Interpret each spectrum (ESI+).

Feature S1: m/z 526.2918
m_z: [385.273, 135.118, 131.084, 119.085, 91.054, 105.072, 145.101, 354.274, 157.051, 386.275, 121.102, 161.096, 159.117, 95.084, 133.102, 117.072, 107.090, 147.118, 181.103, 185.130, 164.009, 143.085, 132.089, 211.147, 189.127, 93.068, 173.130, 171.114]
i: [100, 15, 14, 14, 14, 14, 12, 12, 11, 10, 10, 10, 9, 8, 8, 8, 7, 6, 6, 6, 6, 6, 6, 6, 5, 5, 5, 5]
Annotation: Fragments are those of a lysophosphatidylethanolamine. Mass fits LPE 22:6, C27H44NO7P, as [M+H]+. Observed at 335 s.
Fragment ions: 91.054: C7H7+; 93.068: C7H9+; 95.084: C7H11+; 119.085: C9H11+; 121.102: C9H13+; 131.084: C10H11+; 133.102: C10H13+; 143.085: C11H11+; 145.101: C11H13+; 159.117: C12H15+; 161.096: C11H13O+; 189.127: C13H17O+; 211.147: C16H19+; 385.273: C25H37O3+

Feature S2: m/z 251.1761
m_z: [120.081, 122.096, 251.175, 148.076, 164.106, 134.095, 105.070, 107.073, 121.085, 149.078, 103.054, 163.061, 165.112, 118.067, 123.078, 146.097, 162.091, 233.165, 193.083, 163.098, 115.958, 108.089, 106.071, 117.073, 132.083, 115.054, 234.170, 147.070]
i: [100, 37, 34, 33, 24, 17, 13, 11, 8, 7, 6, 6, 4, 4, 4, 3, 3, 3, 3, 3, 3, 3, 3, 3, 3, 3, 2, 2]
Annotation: Putatively Lidocaine-N-Oxide (C14H22N2O2, [M+H]+): CC[N+]([O-])(CC)CC(=O)Nc1c(C)cccc1C. Belongs to Organic acids and derivatives / Carboxylic acids and derivatives. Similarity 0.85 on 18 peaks. Observed at 161 s.
Fragment ions: 120.081: C8H10N+ (*Nc1c(C)cccc1C); 122.096: C8H12N+ (*Nc1c(C)cccc1C); 134.095: C9H12N+; 146.097: C10H12N+; 148.076: C9H10NO+ (*C(=O)Nc1c(C)cccc1C); 162.091: C10H12NO+ (*CC(=O)Nc1c(C)cccc1C); 164.106: C10H14NO+ (*CC(=O)Nc1c(C)cccc1C); 233.165: C14H21N2O+; 251.175: precursor

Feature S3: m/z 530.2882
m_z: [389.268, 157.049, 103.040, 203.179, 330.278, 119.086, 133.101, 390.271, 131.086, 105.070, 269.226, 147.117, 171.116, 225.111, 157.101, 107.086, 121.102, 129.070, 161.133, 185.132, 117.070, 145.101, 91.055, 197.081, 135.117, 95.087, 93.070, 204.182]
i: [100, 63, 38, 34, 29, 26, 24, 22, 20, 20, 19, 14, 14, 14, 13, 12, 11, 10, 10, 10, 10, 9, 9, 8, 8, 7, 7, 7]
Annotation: Likely formula C26H44NO8P ([M+H]+, ion C26H45NO8P+). Class: Glycerophospholipids. Observed at 361 s.
Candidates for C26H44NO8P [M+H]+, with the chance of each: CCCCCC=CCC=CCC=CCC=CCCCC(=O)OCC(COP(=O)(O)OCCN)OC=O (in silico) (0.07); CCCCCC=CCC=CCC=CCC=CCCCC(=O)OC(COC=O)COP(=O)(O)OCCN (in silico) (0.06); not listed (0.87)
Fragment ions: 91.055: C7H7+; 93.070: C7H9+; 95.087: C7H11+; 103.040: C4H7O3+; 105.070: C8H9+; 107.086: C8H11+; 117.070: C9H9+; 119.086: C9H11+; 121.102: C9H13+; 129.070: C10H9+; 131.086: C10H11+; 133.101: C10H13+; 135.117: C10H15+; 145.101: C11H13+; 147.117: C11H15+; 157.049: C7H9O4+; 157.101: C12H13+; 161.133: C12H17+; 171.116: C13H15+; 185.132: C14H17+; 197.081: C10H13O4+; 203.179: C15H23+; 225.111: C12H17O4+; 269.226: C20H29+; 330.278: C22H36NO+; 389.268: C24H37O4+

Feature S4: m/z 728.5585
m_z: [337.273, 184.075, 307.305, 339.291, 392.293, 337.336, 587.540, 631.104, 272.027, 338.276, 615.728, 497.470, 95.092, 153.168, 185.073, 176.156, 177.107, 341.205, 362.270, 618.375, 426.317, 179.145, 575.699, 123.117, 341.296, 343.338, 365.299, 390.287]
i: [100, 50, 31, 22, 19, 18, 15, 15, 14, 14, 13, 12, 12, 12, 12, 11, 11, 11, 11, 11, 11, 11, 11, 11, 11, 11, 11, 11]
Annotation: Composition C41H79NO7P+; not identified further. Class: Glycerophospholipids. Observed at 430 s.
Fragment ions: 123.117: C9H15+; 337.273: C21H37O3+; 341.205: C15H34O6P+; 362.270: C22H36NO3+; 497.470: C35H61O+; 587.540: C39H71O3+

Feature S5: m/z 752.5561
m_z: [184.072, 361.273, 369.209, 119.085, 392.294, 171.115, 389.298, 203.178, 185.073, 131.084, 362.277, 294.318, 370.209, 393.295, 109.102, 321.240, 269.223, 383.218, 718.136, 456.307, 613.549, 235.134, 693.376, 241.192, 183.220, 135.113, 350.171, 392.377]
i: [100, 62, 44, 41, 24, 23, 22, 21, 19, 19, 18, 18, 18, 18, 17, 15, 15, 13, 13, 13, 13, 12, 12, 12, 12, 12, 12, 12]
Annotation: Composition C43H79NO7P+; not identified further. Class: Glycerophospholipids. Observed at 440 s.
Fragment ions: 119.085: C9H11+; 131.084: C10H11+; 171.115: C13H15+; 203.178: C15H23+; 235.134: C14H19O3+; 241.192: C18H25+; 321.240: C20H33O3+; 361.273: C23H37O3+; 456.307: C21H47NO7P+

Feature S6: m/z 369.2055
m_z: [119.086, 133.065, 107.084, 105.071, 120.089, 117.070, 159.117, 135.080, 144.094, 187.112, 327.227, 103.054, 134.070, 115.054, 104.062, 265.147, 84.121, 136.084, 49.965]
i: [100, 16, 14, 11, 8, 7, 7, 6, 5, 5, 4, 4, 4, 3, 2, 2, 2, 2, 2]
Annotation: Composition C23H29O4+; not identified further. Class: Benzene and substituted derivatives. Observed at 438 s.
Candidates for C23H28O4 [M+H]+, with the chance of each: Cc1ccc(C2OCC3(CO2)COC(c2ccc(C)cc2C)OC3)c(C)c1 (0.06); Cc1cc(C)cc(C2OCC3(CO2)COC(c2cc(C)cc(C)c2)OC3)c1 (0.05); Cc1ccc(C2OCC3(CO2)COC(c2ccc(C)c(C)c2)OC3)cc1C (in silico) (0.05); Cc1ccc(C)c(C2OCC3(CO2)COC(c2cc(C)ccc2C)OC3)c1 (0.04); Cc1cccc(C)c1C1OCC2(CO1)COC(c1c(C)cccc1C)OC2 (0.03); not listed (0.77)
Fragment ions: 107.084: C8H11+; 117.070: C9H9+; 119.086: C9H11+; 133.065: C9H9O+; 135.080: C9H11O+; 159.117: C12H15+; 187.112: C13H15O+

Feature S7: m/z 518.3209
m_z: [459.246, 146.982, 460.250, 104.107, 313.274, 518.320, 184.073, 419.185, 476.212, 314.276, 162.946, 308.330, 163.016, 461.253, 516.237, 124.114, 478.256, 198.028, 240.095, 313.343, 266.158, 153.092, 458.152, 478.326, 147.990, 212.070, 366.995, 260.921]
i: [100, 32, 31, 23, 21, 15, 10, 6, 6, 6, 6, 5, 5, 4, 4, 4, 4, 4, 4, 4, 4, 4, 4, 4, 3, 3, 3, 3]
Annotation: Lipid LPC 16:0 (C24H50NO7P, [M+Na]+); chains and positions are not fixed. Observed at 354 s.
Fragment ions: 104.107: C5H14NO+; 146.982: C2H5NaO4P+; 308.330: C21H42N+; 313.274: C19H37O3+; 459.246: C21H41NaO7P+; 518.320: precursor

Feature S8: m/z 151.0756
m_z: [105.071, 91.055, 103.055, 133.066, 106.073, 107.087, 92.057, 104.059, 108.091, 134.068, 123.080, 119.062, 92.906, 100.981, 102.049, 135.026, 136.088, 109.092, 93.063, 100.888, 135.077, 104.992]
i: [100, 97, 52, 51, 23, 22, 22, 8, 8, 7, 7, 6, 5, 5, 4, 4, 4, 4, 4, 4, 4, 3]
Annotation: Likely formula C9H10O2 ([M+H]+, ion C9H11O2+). Class: Benzene and substituted derivatives. Observed at 207 s.
Candidates for C9H10O2 [M+H]+, with the chance of each: 3,5-dimethylbenzoic acid, Cc1cc(C)cc(C(=O)O)c1 (0.12); 3,4-Dimethylbenzoic acid, Cc1ccc(C(=O)O)cc1C (0.05); 2,4-dimethylbenzoic acid, Cc1ccc(C(=O)O)c(C)c1 (0.04); not listed (0.79)
Fragment ions: 91.055: C7H7+; 103.055: C8H7+; 105.071: C8H9+; 123.080: C8H11O+; 133.066: C9H9O+

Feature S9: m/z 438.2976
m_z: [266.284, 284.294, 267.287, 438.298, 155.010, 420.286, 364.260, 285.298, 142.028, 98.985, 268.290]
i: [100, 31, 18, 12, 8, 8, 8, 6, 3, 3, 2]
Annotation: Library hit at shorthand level: LPE O-16:1 | C21H44NO6P | [M+H]+. The chain is known only by its carbons and double bonds. (ether lysophosphatidylethanolamine). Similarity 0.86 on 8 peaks. Observed at 367 s.
Fragment ions: 98.985: H4O4P+; 155.010: C3H8O5P+; 266.284: C18H36N+; 284.294: C18H38NO+; 364.260: C18H39NO4P+; 420.286: C21H43NO5P+; 438.298: precursor

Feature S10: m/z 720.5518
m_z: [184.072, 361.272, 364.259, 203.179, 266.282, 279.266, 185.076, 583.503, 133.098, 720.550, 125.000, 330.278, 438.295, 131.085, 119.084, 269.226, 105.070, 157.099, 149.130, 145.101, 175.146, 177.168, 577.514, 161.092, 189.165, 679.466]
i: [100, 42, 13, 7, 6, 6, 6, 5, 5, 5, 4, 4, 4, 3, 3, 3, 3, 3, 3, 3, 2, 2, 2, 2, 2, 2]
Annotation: Level 3: PC 31:0 | C39H78NO8P | [M+H]+. Observed at 735 s.
Fragment ions: 125.000: C2H6O4P+; 203.179: C15H23+; 266.282: C18H36N+; 279.266: C19H35O+; 330.278: C22H36NO+; 361.272: C23H37O3+; 364.259: C18H39NO4P+; 720.550: precursor

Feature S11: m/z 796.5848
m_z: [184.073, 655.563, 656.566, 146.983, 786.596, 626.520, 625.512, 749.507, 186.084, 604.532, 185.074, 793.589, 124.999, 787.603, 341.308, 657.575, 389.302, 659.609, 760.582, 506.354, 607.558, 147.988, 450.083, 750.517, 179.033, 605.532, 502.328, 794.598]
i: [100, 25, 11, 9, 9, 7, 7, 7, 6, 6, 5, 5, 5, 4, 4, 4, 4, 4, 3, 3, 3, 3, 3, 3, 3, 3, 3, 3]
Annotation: Composition C45H83NO8P+; not identified further. Class: Glycerophospholipids. Observed at 536 s.
Fragment ions: 124.999: C2H6O4P+; 146.983: C4H4O4P+; 655.563: C43H75O4+

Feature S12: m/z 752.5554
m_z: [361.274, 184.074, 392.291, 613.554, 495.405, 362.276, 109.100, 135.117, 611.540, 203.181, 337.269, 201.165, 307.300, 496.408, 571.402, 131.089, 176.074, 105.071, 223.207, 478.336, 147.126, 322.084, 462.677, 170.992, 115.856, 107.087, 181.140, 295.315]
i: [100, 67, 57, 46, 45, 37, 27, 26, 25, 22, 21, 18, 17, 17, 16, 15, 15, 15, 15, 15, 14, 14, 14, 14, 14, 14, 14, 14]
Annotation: Composition C43H79NO7P+; not identified further. Class: Glycerophospholipids. Observed at 472 s.
Fragment ions: 105.071: C8H9+; 109.100: C8H13+; 135.117: C10H15+; 223.207: C15H27O+; 307.300: C21H39O+; 361.274: C23H37O3+; 611.540: C41H71O3+; 613.554: C41H73O3+

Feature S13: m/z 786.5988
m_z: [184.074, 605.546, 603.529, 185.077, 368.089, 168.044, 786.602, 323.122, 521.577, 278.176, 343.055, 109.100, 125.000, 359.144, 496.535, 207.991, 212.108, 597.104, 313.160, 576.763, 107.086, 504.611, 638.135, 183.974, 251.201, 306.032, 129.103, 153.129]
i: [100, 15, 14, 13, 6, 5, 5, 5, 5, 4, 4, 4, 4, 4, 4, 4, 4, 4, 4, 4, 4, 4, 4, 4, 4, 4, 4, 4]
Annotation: PC 36:2, C44H84NO8P, [M+H]+; phosphatidylcholine by its class-specific fragments. Observed at 265 s.
Fragment ions: 107.086: C8H11+; 109.100: C8H13+; 125.000: C2H6O4P+; 168.044: C11H6NO+; 212.108: C14H14NO+; 251.201: C16H27O2+; 278.176: C16H24NO3+; 313.160: C23H21O+; 323.122: C13H24O7P+; 605.546: C39H73O4+; 786.602: precursor

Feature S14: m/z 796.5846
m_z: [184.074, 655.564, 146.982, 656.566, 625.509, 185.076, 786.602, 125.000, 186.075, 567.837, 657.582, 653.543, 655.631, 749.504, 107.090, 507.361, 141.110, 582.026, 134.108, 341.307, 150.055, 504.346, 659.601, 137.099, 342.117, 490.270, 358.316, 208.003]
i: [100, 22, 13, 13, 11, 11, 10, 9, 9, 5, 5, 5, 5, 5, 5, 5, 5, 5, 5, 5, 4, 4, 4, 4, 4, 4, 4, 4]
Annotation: Composition C45H83NO8P+; not identified further. Class: Glycerophospholipids. Observed at 509 s.
Fragment ions: 125.000: C2H6O4P+; 150.055: C8H8NO2+; 186.075: C8H12NO4+; 504.346: C26H51NO6P+; 507.361: C30H52O4P+; 655.564: C43H75O4+; 657.582: C43H77O4+

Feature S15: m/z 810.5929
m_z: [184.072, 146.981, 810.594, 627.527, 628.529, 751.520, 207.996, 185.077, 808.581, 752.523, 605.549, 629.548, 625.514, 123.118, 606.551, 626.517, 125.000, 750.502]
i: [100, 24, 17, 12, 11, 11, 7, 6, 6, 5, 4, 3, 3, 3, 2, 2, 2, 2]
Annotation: Composition C44H86NNaO8P+; not identified further. Class: Glycerophospholipids. Observed at 734 s.
Fragment ions: 146.981: C2H5NaO4P+; 207.996: C3H8NNaO6P+; 628.529: C38H71NNaO4+; 751.520: C41H77NaO8P+; 810.594: precursor

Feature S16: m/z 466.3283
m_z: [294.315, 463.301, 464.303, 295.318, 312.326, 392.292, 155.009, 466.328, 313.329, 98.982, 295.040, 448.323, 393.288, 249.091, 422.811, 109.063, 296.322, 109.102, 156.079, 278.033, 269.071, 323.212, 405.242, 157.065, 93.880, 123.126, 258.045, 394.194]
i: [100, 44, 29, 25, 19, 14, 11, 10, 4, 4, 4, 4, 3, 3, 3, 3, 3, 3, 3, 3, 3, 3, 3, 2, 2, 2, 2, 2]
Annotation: Likely formula C23H48NO6P ([M+H]+, ion C23H49NO6P+). Class: Glycerophospholipids. Observed at 422 s.
Candidates for C23H48NO6P [M+H]+, with the chance of each: CCCCCCCCC=CCCCCCCCCNCCOP(=O)(O)OCC(O)CO (in silico) (0.09); not listed (0.91)
Fragment ions: 155.009: C3H8O5P+; 294.315: C20H40N+; 312.326: C20H42NO+; 392.292: C20H43NO4P+; 466.328: precursor

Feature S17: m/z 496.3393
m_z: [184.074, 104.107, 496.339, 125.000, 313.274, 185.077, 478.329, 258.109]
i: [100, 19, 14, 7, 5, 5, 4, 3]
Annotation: LPC 16:0, C24H50NO7P, [M+H]+; lysophosphatidylcholine by its class-specific fragments. Observed at 355 s.
Fragment ions: 104.107: C5H14NO+; 125.000: C2H6O4P+; 313.274: C19H37O3+; 478.329: C24H49NO6P+; 496.339: precursor

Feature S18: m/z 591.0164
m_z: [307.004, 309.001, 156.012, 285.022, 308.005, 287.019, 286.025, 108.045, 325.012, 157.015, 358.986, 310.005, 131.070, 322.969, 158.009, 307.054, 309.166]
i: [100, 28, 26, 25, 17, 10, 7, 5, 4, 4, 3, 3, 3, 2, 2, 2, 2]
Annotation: Composition C20H18Cl2N8NaO4S2+; not identified further. Class: Benzene and substituted derivatives. Observed at 164 s.
Fragment ions: 108.045: C6H6NO+

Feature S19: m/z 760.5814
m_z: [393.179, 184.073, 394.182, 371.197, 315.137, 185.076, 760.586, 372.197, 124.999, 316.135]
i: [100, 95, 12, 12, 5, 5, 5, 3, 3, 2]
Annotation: PC 34:1, C42H82NO8P, [M+H]+; phosphatidylcholine by its class-specific fragments. Observed at 349 s.

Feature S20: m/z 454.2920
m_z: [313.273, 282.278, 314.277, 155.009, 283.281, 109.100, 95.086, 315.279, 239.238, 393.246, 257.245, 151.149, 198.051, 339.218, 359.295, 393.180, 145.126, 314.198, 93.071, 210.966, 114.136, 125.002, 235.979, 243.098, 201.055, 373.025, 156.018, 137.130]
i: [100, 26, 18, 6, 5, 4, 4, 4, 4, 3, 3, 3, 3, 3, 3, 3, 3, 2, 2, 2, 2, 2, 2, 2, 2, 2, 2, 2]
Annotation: LPE 16:0, C21H44NO7P, [M+H]+; lysophosphatidylethanolamine by its class-specific fragments. The spectrum gives chain length, not branching or attachment site. Observed at 351 s.
Fragment ions: 109.100: C8H13+; 155.009: C3H8O5P+; 282.278: C18H36NO+; 313.273: C19H37O3+

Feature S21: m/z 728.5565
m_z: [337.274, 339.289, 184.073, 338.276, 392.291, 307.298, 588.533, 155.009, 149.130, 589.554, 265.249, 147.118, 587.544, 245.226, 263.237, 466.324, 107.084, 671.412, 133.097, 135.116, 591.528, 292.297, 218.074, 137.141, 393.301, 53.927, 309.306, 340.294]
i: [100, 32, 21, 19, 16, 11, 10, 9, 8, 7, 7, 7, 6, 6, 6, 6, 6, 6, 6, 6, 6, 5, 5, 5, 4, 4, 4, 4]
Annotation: Composition C41H79NO7P+; not identified further. Class: Glycerophospholipids. Observed at 526 s.
Fragment ions: 107.084: C8H11+; 135.116: C10H15+; 155.009: C3H8O5P+; 245.226: C18H29+; 263.237: C18H31O+; 292.297: C20H38N+; 307.298: C21H39O+; 337.274: C21H37O3+; 339.289: C21H39O3+; 466.324: C23H49NO6P+; 588.533: C38H70NO3+; 589.554: C39H73O3+

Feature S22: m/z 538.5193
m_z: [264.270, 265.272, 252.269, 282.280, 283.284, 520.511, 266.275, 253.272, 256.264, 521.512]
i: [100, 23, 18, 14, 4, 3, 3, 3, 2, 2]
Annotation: Cer 18:1;O2/16:0, C34H67NO3, [M+H]+; ceramide by its class-specific fragments. Double-bond positions are not determined. Observed at 767 s.
Fragment ions: 252.269: C17H34N+; 264.270: C18H34N+; 282.280: C18H36NO+

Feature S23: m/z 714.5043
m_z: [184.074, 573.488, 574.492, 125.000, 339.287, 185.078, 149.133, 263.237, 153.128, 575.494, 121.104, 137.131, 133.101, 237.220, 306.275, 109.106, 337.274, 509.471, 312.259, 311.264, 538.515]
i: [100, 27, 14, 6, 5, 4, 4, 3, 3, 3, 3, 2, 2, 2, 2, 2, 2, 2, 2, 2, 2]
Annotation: Composition C39H73NO8P+; not identified further. Class: Glycerophospholipids. Observed at 678 s.
Fragment ions: 125.000: C2H6O4P+; 339.287: C21H39O3+; 573.488: C37H65O4+; 574.492: C33H69NO4P+

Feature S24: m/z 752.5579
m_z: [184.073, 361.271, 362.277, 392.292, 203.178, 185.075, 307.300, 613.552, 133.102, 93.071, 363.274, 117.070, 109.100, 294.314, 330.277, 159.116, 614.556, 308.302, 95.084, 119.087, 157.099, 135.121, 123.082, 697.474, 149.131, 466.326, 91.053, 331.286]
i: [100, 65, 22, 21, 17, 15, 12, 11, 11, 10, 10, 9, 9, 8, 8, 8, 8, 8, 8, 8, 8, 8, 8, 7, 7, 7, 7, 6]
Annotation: Composition C43H79NO7P+; not identified further. Class: Glycerophospholipids. Observed at 535 s.
Fragment ions: 91.053: C7H7+; 93.071: C7H9+; 109.100: C8H13+; 117.070: C9H9+; 133.102: C10H13+; 149.131: C11H17+; 157.099: C12H13+; 159.116: C12H15+; 203.178: C15H23+; 294.314: C20H40N+; 307.300: C21H39O+; 330.277: C22H36NO+; 361.271: C23H37O3+; 466.326: C23H49NO6P+; 613.552: C41H73O3+

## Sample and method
Organism or sample type: Homo sapiens
Mass spectrometer: maXis
Method: organic extract, maXis
Material: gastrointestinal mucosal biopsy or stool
Data set: Human dataset
